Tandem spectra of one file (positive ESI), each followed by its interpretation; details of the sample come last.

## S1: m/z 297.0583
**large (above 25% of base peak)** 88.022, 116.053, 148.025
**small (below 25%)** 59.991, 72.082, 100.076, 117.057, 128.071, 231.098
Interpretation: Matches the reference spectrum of Disulfiram. Formula C10H20N2S4, ion [M+H]+, structure CCN(CC)C(=S)SSC(=S)N(CC)CC. Compound class: Organonitrogen compounds. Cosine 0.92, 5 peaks. Elutes at 244 s.

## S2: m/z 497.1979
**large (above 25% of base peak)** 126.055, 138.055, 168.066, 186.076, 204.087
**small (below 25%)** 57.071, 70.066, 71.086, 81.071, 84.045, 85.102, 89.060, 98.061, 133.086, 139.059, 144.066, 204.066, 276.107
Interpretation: Likely formula C19H32N2O13 ([M+H]+, ion C19H33N2O13+). Likely class: Organooxygen compounds. Elutes at 250 s.
Assigned peaks: 57.071 C4H9+ | 70.066 C4H8N+ | 71.086 C5H11+ | 84.045 C4H6NO+ | 85.102 C6H13+ | 89.060 C4H9O2+ | 98.061 C5H8NO+ | 126.055 C6H8NO2+ | 133.086 C6H13O3+ | 138.055 C7H8NO2+ | 144.066 C6H10NO3+ | 168.066 C8H10NO3+ | 186.076 C8H12NO4+ | 204.066 C11H10NO3+ | 204.087 C8H14NO5+

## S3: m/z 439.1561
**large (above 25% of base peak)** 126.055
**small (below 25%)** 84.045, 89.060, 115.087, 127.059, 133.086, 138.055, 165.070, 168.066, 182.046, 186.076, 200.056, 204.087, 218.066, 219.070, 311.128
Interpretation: Likely formula C16H26N2O12 ([M+H]+, ion C16H27N2O12+). Likely class: Organooxygen compounds. Elutes at 258 s.
Assigned peaks: 84.045 C4H6NO+ | 89.060 C4H9O2+ | 115.087 C5H11N2O+ | 126.055 C6H8NO2+ | 138.055 C7H8NO2+ | 168.066 C8H10NO3+ | 200.056 C8H10NO5+ | 204.087 C8H14NO5+ | 218.066 C8H12NO6+

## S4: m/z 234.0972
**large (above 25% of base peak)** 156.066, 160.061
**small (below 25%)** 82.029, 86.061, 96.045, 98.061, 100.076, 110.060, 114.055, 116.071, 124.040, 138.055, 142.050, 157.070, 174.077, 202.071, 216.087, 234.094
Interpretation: Likely formula C9H15NO6 ([M+H]+, ion C9H16NO6+). Elutes at 259 s.
Assigned peaks: 82.029 C4H4NO+ | 86.061 C4H8NO+ | 96.045 C5H6NO+ | 98.061 C5H8NO+ | 100.076 C5H10NO+ | 110.060 C6H8NO+ | 114.055 C5H8NO2+ | 116.071 C5H10NO2+ | 124.040 C6H6NO2+ | 138.055 C7H8NO2+ loss of C2H8O4 | 142.050 C6H8NO3+ loss of C3H8O3 | 156.066 C7H10NO3+ loss of C2H6O3 | 160.061 C6H10NO4+ loss of C3H6O2 | 174.077 C7H12NO4+ loss of C2H4O2 | 202.071 C8H12NO5+ loss of CH4O | 216.087 C9H14NO5+ loss of H2O

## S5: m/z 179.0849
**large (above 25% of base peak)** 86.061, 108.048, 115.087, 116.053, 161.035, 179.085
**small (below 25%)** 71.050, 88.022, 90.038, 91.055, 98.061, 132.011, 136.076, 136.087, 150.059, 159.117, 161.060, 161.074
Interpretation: Likely formula C6H14N2O2S ([M+H]+, ion C6H15N2O2S+). Elutes at 260 s.
Candidates for C6H14N2O2S [M+H]+, with the chance of each: 3-amino-N-(2-methylsulfinylethyl)propanamide, C[S+]([O-])CCNC(=O)CCN (in silico), p=0.19 | not listed, p=0.81
Assigned peaks: 71.050 C4H7O+ | 86.061 C4H8NO+ loss of C2H7NOS | 88.022 C3H6NS+ loss of C3H9NO2 | 90.038 C3H8NS+ loss of C3H7NO2 | 98.061 C5H8NO+ loss of CH7NOS | 108.048 C3H10NOS+ loss of C3H5NO | 115.087 C5H11N2O+ loss of CH4OS | 116.053 C5H10NS+ loss of CH5NO2 | 150.059 C5H12NO2S+ loss of CH3N | 161.074 C6H13N2OS+ loss of H2O | 179.085 C6H15N2O2S+ (precursor)

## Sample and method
Organism: Streptomyces nojiriensis
Mass spectrometer: Q Exactive HF
Genotype: wild type
Material: culture extract
Strain: JCM 3382
Genome: CP071139
Project: LC-MS/MS analaysis of Streptomyces nojiriensis JCM 3382 for secondary metabolite screening
MassIVE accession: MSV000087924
